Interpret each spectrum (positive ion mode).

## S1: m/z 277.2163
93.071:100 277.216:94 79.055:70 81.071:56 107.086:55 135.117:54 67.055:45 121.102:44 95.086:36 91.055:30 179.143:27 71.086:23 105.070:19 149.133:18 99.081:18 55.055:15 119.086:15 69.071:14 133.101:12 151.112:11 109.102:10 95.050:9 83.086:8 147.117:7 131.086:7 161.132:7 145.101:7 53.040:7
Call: The ion is C18H29O2+. Confidence 1.00. Collision energy 27.5.
Peaks: 53.040: C4H5+; 55.055: C4H7+; 67.055: C5H7+; 69.071: C5H9+; 71.086: C5H11+; 79.055: C6H7+ (C12H22O2 lost); 81.071: C6H9+ (C12H20O2 lost); 83.086: C6H11+ (C12H18O2 lost); 91.055: C7H7+ (C11H22O2 lost); 93.071: C7H9+ (C11H20O2 lost); 95.050: C6H7O+ (C12H22O lost); 95.086: C7H11+ (C11H18O2 lost); 99.081: C6H11O+ (C12H18O lost); 105.070: C8H9+ (C10H20O2 lost); 107.086: C8H11+ (C10H18O2 lost); 109.102: C8H13+ (C10H16O2 lost); 119.086: C9H11+ (C9H18O2 lost); 121.102: C9H13+ (C9H16O2 lost); 131.086: C10H11+ (C8H18O2 lost); 133.101: C10H13+ (C8H16O2 lost); 135.117: C10H15+ (C8H14O2 lost); 145.101: C11H13+ (C7H16O2 lost); 147.117: C11H15+ (C7H14O2 lost); 149.133: C11H17+ (C7H12O2 lost); 151.112: C10H15O+ (C8H14O lost); 161.132: C12H17+ (C6H12O2 lost); 179.143: C12H19O+ (C6H10O lost); 277.216: C18H29O2+ precursor

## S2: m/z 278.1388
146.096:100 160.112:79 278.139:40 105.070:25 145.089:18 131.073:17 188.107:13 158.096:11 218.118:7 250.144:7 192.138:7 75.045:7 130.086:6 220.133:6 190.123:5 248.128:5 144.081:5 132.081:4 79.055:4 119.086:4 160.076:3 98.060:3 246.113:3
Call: The ion is C15H20NO4+. Confidence 1.00. Collision energy 27.5.
Possible structures (probability): COCC(=O)N(c1c(C)cccc1C)C1CCOC1=O as [M+H]+: 0.13; COCC(=O)N(c1c(C)cccc1CO)C(C)C(=O)OC as [M+H-H2O]+: 0.10; something else: 0.77
Peaks: 75.045: C3H7O2+; 105.070: C8H9+ (C7H11NO4 lost); 130.086: C6H12NO2+ (C9H8O2 lost); 131.073: C9H9N+•; 132.081: C9H10N+ (C6H10O4 lost); 144.081: C10H10N+ (C5H10O4 lost); 145.089: C10H11N+•; 146.096: C10H12N+ (C5H8O4 lost); 158.096: C11H12N+ (C4H8O4 lost); 160.112: C11H14N+ (C4H6O4 lost); 188.107: C12H14NO+ (C3H6O3 lost); 190.123: C12H16NO+ (C3H4O3 lost); 192.138: C12H18NO+ (C3H2O3 lost); 218.118: C13H16NO2+ (C2H4O2 lost); 248.128: C14H18NO3+ (CH2O lost); 250.144: C14H20NO3+ (CO lost); 278.139: C15H20NO4+ precursor

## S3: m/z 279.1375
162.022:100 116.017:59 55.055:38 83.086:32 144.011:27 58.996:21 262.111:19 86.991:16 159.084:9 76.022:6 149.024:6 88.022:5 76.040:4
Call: The ion is C11H23N2O4S+. Likely class: Carboxylic acids and derivatives. Confidence 0.99. Collision energy 27.5.
Peaks: 55.055: C4H7+; 58.996: C2H3S+; 76.022: C2H6NS+; 83.086: C6H11+ (C5H12N2O4S lost); 86.991: C3H3OS+ (C8H20N2O3 lost); 88.022: C3H6NS+ (C8H17NO4 lost); 116.017: C4H6NOS+ (C7H17NO3 lost); 144.011: C5H6NO2S+ (C6H17NO2 lost); 149.024: C8H5O3+ (C3H18N2OS lost); 159.084: C8H15OS+ (C3H8N2O3 lost); 162.022: C5H8NO3S+ (C6H15NO lost); 262.111: C11H20NO4S+ (NH3 lost)

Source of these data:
Source given for the study: Pterocarpus macrocarpus
Acquired on: Q Exactive
Project: Reference metabolome of Pterocarpus macrocarpus, several tissues, redundant spectra removed
